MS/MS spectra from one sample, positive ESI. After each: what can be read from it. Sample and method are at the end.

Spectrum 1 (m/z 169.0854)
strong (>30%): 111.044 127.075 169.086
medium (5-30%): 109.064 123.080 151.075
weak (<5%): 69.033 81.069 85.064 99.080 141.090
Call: C9H13O3+; most likely C9H12O3 as [M+H]+. No structure assigned. Confidence 0.83. RT = 3.3 min.
Peak formulas, by exact mass: 69.033 = C4H5O+; 85.064 = C5H9O+; 99.080 = C6H11O+; 109.064 = C7H9O+; 111.044 = C6H7O2+; 123.080 = C8H11O+; 127.075 = C7H11O2+; 141.090 = C8H13O2+; 151.075 = C9H11O2+; 169.086 = C9H13O3+ precursor
Chance of each structure for C9H12O3 [M+H]+: 3-methyl-2-(3-oxobutyl)-2H-furan-5-one, CC(=O)CCC1OC(=O)C=C1C (0.11); 3,5-dimethyl-5-(2-oxopropyl)furan-2-one, CC(=O)CC1(C)C=C(C)C(=O)O1 (0.04); 8-oxaspiro[4.5]decane-7,9-dione, O=C1CC2(CCCC2)CC(=O)O1 (0.03); something else (0.82)

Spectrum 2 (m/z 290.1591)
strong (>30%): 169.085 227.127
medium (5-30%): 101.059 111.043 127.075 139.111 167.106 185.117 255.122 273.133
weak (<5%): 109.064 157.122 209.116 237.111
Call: Composition C13H24NO6+; not identified further. Confidence 0.99. RT = 3.5 min.
Peak formulas, by exact mass: 101.059 = C5H9O2+; 111.043 = C6H7O2+; 127.075 = C7H11O2+; 139.111 = C9H15O+; 157.122 = C9H17O2+; 167.106 = C10H15O2+; 169.085 = C9H13O3+; 185.117 = C10H17O3+; 227.127 = C12H19O4+; 255.122 = C13H19O5+; 273.133 = C13H21O6+

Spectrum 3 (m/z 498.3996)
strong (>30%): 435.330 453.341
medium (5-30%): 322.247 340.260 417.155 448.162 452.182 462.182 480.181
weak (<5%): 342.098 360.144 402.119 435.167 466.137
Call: Unknown. RT = 3.9 min

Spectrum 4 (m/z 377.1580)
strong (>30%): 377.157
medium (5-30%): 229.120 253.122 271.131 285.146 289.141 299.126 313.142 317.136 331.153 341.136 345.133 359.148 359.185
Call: Composition C20H25O7+; not identified further. Confidence 0.99. RT = 5.7 min.
Peak formulas, by exact mass: 253.122 = C17H17O2+; 271.131 = C17H19O3+; 285.146 = C18H21O3+; 299.126 = C18H19O4+; 313.142 = C19H21O4+; 317.136 = C18H21O5+; 331.153 = C19H23O5+; 341.136 = C20H21O5+; 345.133 = C19H21O6+; 359.148 = C20H23O6+; 377.157 = C20H25O7+ precursor

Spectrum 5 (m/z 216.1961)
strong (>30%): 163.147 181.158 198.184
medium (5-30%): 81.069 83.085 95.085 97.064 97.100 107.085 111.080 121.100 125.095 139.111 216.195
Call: Composition C12H26NO2+; not identified further. Confidence 1.00. RT = 6.0 min.
Peak formulas, by exact mass: 81.069 = C6H9+; 83.085 = C6H11+; 95.085 = C7H11+; 97.064 = C6H9O+; 97.100 = C7H13+; 107.085 = C8H11+; 111.080 = C7H11O+; 121.100 = C9H13+; 139.111 = C9H15O+; 163.147 = C12H19+; 181.158 = C12H21O+; 198.184 = C12H24NO+; 216.195 = C12H26NO2+ precursor

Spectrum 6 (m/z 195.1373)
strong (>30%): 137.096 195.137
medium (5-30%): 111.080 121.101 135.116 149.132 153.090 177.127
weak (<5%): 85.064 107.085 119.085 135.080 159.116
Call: Composition C12H19O2+; not identified further. Confidence 1.00. RT = 6.1 min.
Peak formulas, by exact mass: 111.080 = C7H11O+; 119.085 = C9H11+; 121.101 = C9H13+; 135.116 = C10H15+; 137.096 = C9H13O+; 149.132 = C11H17+; 153.090 = C9H13O2+; 159.116 = C12H15+; 177.127 = C12H17O+; 195.137 = C12H19O2+ precursor

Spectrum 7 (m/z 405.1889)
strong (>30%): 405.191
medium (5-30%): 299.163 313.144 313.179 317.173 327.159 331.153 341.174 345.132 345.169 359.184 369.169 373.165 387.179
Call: C22H29O7+; most likely C22H28O7 as [M+H]+. No structure assigned. Class: Prenol lipids. Confidence 0.92. RT = 6.8 min.
Peak formulas, by exact mass: 299.163 = C19H23O3+; 313.179 = C20H25O3+; 317.173 = C19H25O4+; 327.159 = C20H23O4+; 331.153 = C19H23O5+; 341.174 = C21H25O4+; 345.132 = C19H21O6+; 345.169 = C20H25O5+; 359.184 = C21H27O5+; 369.169 = C22H25O5+; 387.179 = C22H27O6+; 405.191 = C22H29O7+ precursor

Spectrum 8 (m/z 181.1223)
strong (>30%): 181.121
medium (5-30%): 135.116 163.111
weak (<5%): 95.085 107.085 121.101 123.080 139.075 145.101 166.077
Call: Neutral formula C11H16O2 ([M+H]+); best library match Dihydroactinidiolide, SMILES C1CCC2(C)OC(=O)C=C2C1(C)C. RT = 7.0 min.
Peak formulas, by exact mass: 95.085 = C7H11+; 107.085 = C8H11+; 121.101 = C9H13+; 123.080 = C8H11O+; 135.116 = C10H15+; 139.075 = C8H11O2+; 145.101 = C11H13+; 163.111 = C11H15O+; 181.121 = C11H17O2+ precursor

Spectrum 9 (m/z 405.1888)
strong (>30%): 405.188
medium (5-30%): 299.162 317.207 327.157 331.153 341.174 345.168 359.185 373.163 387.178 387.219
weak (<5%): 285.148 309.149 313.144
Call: Composition C22H29O7+; not identified further. Confidence 0.99. RT = 7.1 min.
Peak formulas, by exact mass: 285.148 = C18H21O3+; 299.162 = C19H23O3+; 327.157 = C20H23O4+; 331.153 = C19H23O5+; 341.174 = C21H25O4+; 345.168 = C20H25O5+; 359.185 = C21H27O5+; 373.163 = C21H25O6+; 387.178 = C22H27O6+; 405.188 = C22H29O7+ precursor

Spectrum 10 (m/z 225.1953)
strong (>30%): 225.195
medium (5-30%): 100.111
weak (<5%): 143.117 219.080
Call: Dicyclohexylurea, O=C(NC1CCCCC1)NC1CCCCC1; C13H24N2O, [M+H]+. No standard was run. Class: Organic carbonic acids and derivatives. Confidence 0.94. RT = 7.6 min.
Peak formulas, by exact mass: 100.111 = C6H14N+ from *NC1CCCCC1; 143.117 = C7H15N2O+ from *NC(=O)NC1CCCCC1; 225.195 = C13H25N2O+ precursor
Chance of each structure for C13H24N2O [M+H]+: Dicyclohexylurea, O=C(NC1CCCCC1)NC1CCCCC1 (0.94); something else (0.06)

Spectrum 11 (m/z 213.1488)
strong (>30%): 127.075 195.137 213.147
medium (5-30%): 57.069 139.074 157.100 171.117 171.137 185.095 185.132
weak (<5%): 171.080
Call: C12H21O3+; most likely C12H20O3 as [M+H]+. No structure assigned. Confidence 0.94. RT = 7.7 min.
Peak formulas, by exact mass: 57.069 = C4H9+; 127.075 = C7H11O2+; 139.074 = C8H11O2+; 171.137 = C10H19O2+; 195.137 = C12H19O2+; 213.147 = C12H21O3+ precursor

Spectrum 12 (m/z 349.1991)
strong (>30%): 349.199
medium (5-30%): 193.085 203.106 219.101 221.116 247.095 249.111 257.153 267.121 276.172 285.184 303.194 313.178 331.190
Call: Composition C20H29O5+; not identified further. Confidence 1.00. RT = 7.8 min.
Peak formulas, by exact mass: 193.085 = C11H13O3+; 203.106 = C13H15O2+; 219.101 = C13H15O3+; 221.116 = C13H17O3+; 247.095 = C14H15O4+; 249.111 = C14H17O4+; 257.153 = C17H21O2+; 267.121 = C14H19O5+; 276.172 = C17H24O3+•; 285.184 = C19H25O2+; 303.194 = C19H27O3+; 313.178 = C20H25O3+; 331.190 = C20H27O4+; 349.199 = C20H29O5+ precursor

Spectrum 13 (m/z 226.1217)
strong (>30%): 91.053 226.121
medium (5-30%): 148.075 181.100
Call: C15H16NO+; most likely C15H15NO as [M+H]+. No structure assigned. Confidence 0.99. RT = 8.0 min.
Peak formulas, by exact mass: 91.053 = C7H7+; 148.075 = C9H10NO+; 181.100 = C14H13+; 226.121 = C15H16NO+ precursor
Chance of each structure for C15H15NO [M+H]+: N,N-dibenzylformamide, O=CN(Cc1ccccc1)Cc1ccccc1 (0.35); N-Benzyl-2-phenylacetamide, O=C(Cc1ccccc1)NCc1ccccc1 (0.12); something else (0.53)

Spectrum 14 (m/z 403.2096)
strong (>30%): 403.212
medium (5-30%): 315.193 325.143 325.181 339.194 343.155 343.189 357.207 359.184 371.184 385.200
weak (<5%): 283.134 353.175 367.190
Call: Composition C23H31O6+; not identified further. Confidence 0.93. RT = 8.0 min.
Peak formulas, by exact mass: 315.193 = C20H27O3+; 325.143 = C20H21O4+; 339.194 = C22H27O3+; 343.189 = C21H27O4+; 359.184 = C21H27O5+; 371.184 = C22H27O5+; 385.200 = C23H29O5+; 403.212 = C23H31O6+ precursor

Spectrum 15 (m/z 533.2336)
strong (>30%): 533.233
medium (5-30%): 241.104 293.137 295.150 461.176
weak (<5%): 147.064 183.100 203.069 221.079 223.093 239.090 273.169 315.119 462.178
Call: C26H38NaO10+; most likely C26H38O10 as [M+Na]+. No structure assigned. Confidence 0.98. RT = 8.2 min.
Peak formulas, by exact mass: 147.064 = C6H11O4+; 183.100 = C10H15O3+; 203.069 = C12H11O3+; 221.079 = C12H13O4+; 223.093 = C10H16NaO4+; 241.104 = C10H18NaO5+; 273.169 = C14H25O5+; 293.137 = C16H21O5+; 295.150 = C14H24NaO5+; 315.119 = C16H20NaO5+; 461.176 = C22H30NaO9+; 533.233 = C26H38NaO10+ precursor

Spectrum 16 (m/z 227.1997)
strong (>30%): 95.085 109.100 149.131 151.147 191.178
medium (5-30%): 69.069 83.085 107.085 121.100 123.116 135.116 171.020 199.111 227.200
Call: Composition C14H27O2+; not identified further. Confidence 1.00. RT = 8.7 min.
Peak formulas, by exact mass: 69.069 = C5H9+; 83.085 = C6H11+; 95.085 = C7H11+; 107.085 = C8H11+; 109.100 = C8H13+; 121.100 = C9H13+; 123.116 = C9H15+; 149.131 = C11H17+; 151.147 = C11H19+; 191.178 = C14H23+; 227.200 = C14H27O2+ precursor

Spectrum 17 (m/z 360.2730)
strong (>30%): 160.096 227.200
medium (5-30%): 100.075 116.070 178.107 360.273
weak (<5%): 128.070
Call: Composition C19H38NO5+; not identified further. Confidence 0.98. RT = 8.8 min.
Peak formulas, by exact mass: 100.075 = C5H10NO+; 116.070 = C5H10NO2+; 128.070 = C6H10NO2+; 160.096 = C7H14NO3+; 178.107 = C7H16NO4+; 227.200 = C14H27O2+; 360.273 = C19H38NO5+ precursor

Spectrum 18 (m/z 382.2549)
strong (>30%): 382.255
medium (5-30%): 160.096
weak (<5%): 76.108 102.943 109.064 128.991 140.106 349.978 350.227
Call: C19H37NNaO5+; most likely C19H37NO5 as [M+Na]+. No structure assigned. This ion alone may not settle the call. Confidence 0.90. RT = 8.8 min.
Peak formulas, by exact mass: 109.064 = C7H9O+; 140.106 = C8H14NO+; 160.096 = C7H14NO3+; 382.255 = C19H37NNaO5+ precursor

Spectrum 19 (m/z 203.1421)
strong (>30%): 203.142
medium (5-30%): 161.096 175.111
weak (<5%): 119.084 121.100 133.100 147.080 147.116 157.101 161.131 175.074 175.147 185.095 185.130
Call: Composition C14H19O+; not identified further. Confidence 1.00. RT = 8.9 min.
Peak formulas, by exact mass: 119.084 = C9H11+; 121.100 = C9H13+; 133.100 = C10H13+; 147.080 = C10H11O+; 147.116 = C11H15+; 157.101 = C12H13+; 161.096 = C11H13O+; 161.131 = C12H17+; 175.111 = C12H15O+; 175.147 = C13H19+; 203.142 = C14H19O+ precursor

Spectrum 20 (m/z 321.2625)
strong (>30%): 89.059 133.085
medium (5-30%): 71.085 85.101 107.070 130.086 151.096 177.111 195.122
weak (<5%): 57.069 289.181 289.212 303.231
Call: C17H37O5+; most likely C17H36O5 as [M+H]+. No structure assigned. Class: Organooxygen compounds. Confidence 0.95. RT = 9.1 min.
Peak formulas, by exact mass: 57.069 = C4H9+; 71.085 = C5H11+; 85.101 = C6H13+; 107.070 = C4H11O3+; 151.096 = C6H15O4+; 195.122 = C8H19O5+
Chance of each structure for C17H36O5 [M+H]+: 2-[2-[2-(2-nonoxyethoxy)ethoxy]ethoxy]ethanol, CCCCCCCCCOCCOCCOCCOCCO (0.30); 2-[2-[2-[2-(7-methyloctoxy)ethoxy]ethoxy]ethoxy]ethanol, CC(C)CCCCCCOCCOCCOCCOCCO (0.04); something else (0.66)

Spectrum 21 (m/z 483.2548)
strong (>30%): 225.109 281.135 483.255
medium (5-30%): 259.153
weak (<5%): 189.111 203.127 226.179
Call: C23H40NaO9+; most likely C23H40O9 as [M+Na]+. No structure assigned. Confidence 0.98. RT = 9.1 min.
Peak formulas, by exact mass: 189.111 = C9H17O4+; 203.127 = C10H19O4+; 225.109 = C10H18NaO4+; 259.153 = C13H23O5+; 281.135 = C13H22NaO5+; 483.255 = C23H40NaO9+ precursor

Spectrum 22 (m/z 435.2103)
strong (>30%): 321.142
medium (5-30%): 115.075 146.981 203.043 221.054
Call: C18H37NaO8P+; most likely C18H37O8P as [M+Na]+. No structure assigned. Confidence 0.98. RT = 9.3 min.
Peak formulas, by exact mass: 115.075 = C6H11O2+; 146.981 = C2H5NaO4P+; 203.043 = C6H13NaO4P+; 221.054 = C6H15NaO5P+; 321.142 = C12H27NaO6P+
Chance of each structure for C18H37O8P [M+Na]+: bis(2-butoxyethyl) 2-(4-oxobutoxy)ethyl phosphate, CCCCOCCOP(=O)(OCCOCCCC)OCCOCCCC=O (0.11); CCCCOCCOP(=O)(OCCOCCCC)OCCOC(=O)CCC (in silico) (0.08); CCCCOCCOP(=O)(OCCOCCCC)OCCOC(=O)C(C)C (in silico) (0.03); something else (0.78)

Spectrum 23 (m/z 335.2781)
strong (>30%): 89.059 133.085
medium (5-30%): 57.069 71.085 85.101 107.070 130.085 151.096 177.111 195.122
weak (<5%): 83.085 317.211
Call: C18H39O5+; most likely C18H38O5 as [M+H]+. No structure assigned. Class: Organooxygen compounds. Confidence 0.97. RT = 9.5 min.
Peak formulas, by exact mass: 57.069 = C4H9+; 71.085 = C5H11+; 85.101 = C6H13+; 107.070 = C4H11O3+; 151.096 = C6H15O4+; 195.122 = C8H19O5+
Chance of each structure for C18H38O5 [M+H]+: 2-[2-[2-(2-decoxyethoxy)ethoxy]ethoxy]ethanol, CCCCCCCCCCOCCOCCOCCOCCO (0.30); 2-[2-[2-[2-(3-methylnonoxy)ethoxy]ethoxy]ethoxy]ethanol, CCCCCCC(C)CCOCCOCCOCCOCCO (0.07); 2-[2-[2-[2-(8-methylnonoxy)ethoxy]ethoxy]ethoxy]ethanol, CC(C)CCCCCCCOCCOCCOCCOCCO (0.06); 2-[2-[2-[2-(7-methylnonoxy)ethoxy]ethoxy]ethoxy]ethanol, CCC(C)CCCCCCOCCOCCOCCOCCO (0.03); something else (0.54)

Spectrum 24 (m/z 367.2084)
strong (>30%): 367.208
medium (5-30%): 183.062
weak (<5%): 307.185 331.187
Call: C18H32NaO6+; most likely C18H32O6 as [M+Na]+. No structure assigned. Confidence 0.99. RT = 9.6 min.
Peak formulas, by exact mass: 183.062 = C7H12NaO4+; 307.185 = C16H28NaO4+; 367.208 = C18H32NaO6+ precursor

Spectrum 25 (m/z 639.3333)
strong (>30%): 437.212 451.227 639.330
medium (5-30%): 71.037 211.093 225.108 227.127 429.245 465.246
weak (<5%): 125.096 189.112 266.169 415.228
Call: C31H52NaO12+; most likely C31H52O12 as [M+Na]+. No structure assigned. Class: Glycerolipids. Confidence 0.98. RT = 9.6 min.
Peak formulas, by exact mass: 125.096 = C8H13O+; 189.112 = C9H17O4+; 211.093 = C9H16NaO4+; 225.108 = C10H18NaO4+; 227.127 = C12H19O4+; 437.212 = C21H34NaO8+; 451.227 = C22H36NaO8+; 465.246 = C25H37O8+; 639.330 = C31H52NaO12+ precursor

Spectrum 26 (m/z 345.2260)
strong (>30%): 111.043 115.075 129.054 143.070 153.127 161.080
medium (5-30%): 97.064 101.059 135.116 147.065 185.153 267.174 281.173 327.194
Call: C18H33O6+; most likely C18H32O6 as [M+H]+. No structure assigned. Class: Fatty Acyls. Confidence 0.98. RT = 9.6 min.
Peak formulas, by exact mass: 97.064 = C6H9O+; 101.059 = C5H9O2+; 111.043 = C6H7O2+; 115.075 = C6H11O2+; 129.054 = C6H9O3+; 135.116 = C10H15+; 143.070 = C7H11O3+; 147.065 = C6H11O4+; 153.127 = C10H17O+; 161.080 = C7H13O4+; 185.153 = C11H21O2+; 281.173 = C16H25O4+

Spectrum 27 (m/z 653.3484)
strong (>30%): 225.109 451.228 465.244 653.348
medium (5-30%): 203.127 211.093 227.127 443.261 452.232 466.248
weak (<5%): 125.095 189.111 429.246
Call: C32H54NaO12+; most likely C32H54O12 as [M+Na]+. No structure assigned. Confidence 0.99. RT = 9.8 min.
Peak formulas, by exact mass: 125.095 = C8H13O+; 203.127 = C10H19O4+; 211.093 = C9H16NaO4+; 225.109 = C10H18NaO4+; 227.127 = C12H19O4+; 429.246 = C22H37O8+; 443.261 = C23H39O8+; 451.228 = C22H36NaO8+; 465.244 = C23H38NaO8+; 653.348 = C32H54NaO12+ precursor

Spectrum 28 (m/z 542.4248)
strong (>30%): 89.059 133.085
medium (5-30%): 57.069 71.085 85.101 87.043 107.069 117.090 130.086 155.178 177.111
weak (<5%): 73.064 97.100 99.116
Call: Composition C27H60NO9+; not identified further. Class: Organooxygen compounds. Confidence 1.00. RT = 9.8 min.
Peak formulas, by exact mass: 57.069 = C4H9+; 71.085 = C5H11+; 85.101 = C6H13+; 87.043 = C4H7O2+; 89.059 = C4H9O2+; 97.100 = C7H13+; 107.069 = C4H11O3+; 117.090 = C6H13O2+; 133.085 = C6H13O3+; 155.178 = C11H23+; 177.111 = C8H17O4+

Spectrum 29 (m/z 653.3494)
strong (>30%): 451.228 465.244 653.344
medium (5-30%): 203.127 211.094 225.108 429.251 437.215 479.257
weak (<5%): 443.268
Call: C32H54NaO12+; most likely C32H54O12 as [M+Na]+. No structure assigned. Confidence 0.96. RT = 10.2 min.
Peak formulas, by exact mass: 203.127 = C10H19O4+; 211.094 = C9H16NaO4+; 225.108 = C10H18NaO4+; 437.215 = C23H33O8+; 451.228 = C22H36NaO8+; 465.244 = C23H38NaO8+; 653.344 = C32H54NaO12+ precursor

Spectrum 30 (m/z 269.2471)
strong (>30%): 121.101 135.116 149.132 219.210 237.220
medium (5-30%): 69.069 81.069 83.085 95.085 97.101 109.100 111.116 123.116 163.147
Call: Composition C17H33O2+; not identified further. Class: Fatty Acyls. Confidence 1.00. RT = 10.2 min.
Peak formulas, by exact mass: 69.069 = C5H9+; 81.069 = C6H9+; 83.085 = C6H11+; 95.085 = C7H11+; 97.101 = C7H13+; 109.100 = C8H13+; 111.116 = C8H15+; 121.101 = C9H13+; 123.116 = C9H15+; 135.116 = C10H15+; 219.210 = C16H27+; 237.220 = C16H29O+
Chance of each structure for C17H34O3 [M+H-H2O]+: methyl 7-hydroxyhexadecanoate, CCCCCCCCCC(O)CCCCCC(=O)OC (0.07); methyl 10-hydroxyhexadecanoate, CCCCCCC(O)CCCCCCCCC(=O)OC (0.07); methyl 8-hydroxyhexadecanoate, CCCCCCCCC(O)CCCCCCC(=O)OC (0.06); methyl 6-hydroxyhexadecanoate, CCCCCCCCCCC(O)CCCCC(=O)OC (0.05); methyl 9-hydroxyhexadecanoate, CCCCCCCC(O)CCCCCCCC(=O)OC (0.03); something else (0.72)

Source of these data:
Source given for the study: environmental samples
Mass spectrometer: Q Exactive
Study design: Deep (>500 m) Pacific Ocean seawater samples from several sites were analysed for refractory dissolved organic matter by untargeted mass spectrometry. The design is descriptive across sampling sites, with blanks and standards as controls.
Sample: material: deep seawater dissolved organic matter; setting: GOSHIP cruise, Pacific, deep water (>500 m)
Data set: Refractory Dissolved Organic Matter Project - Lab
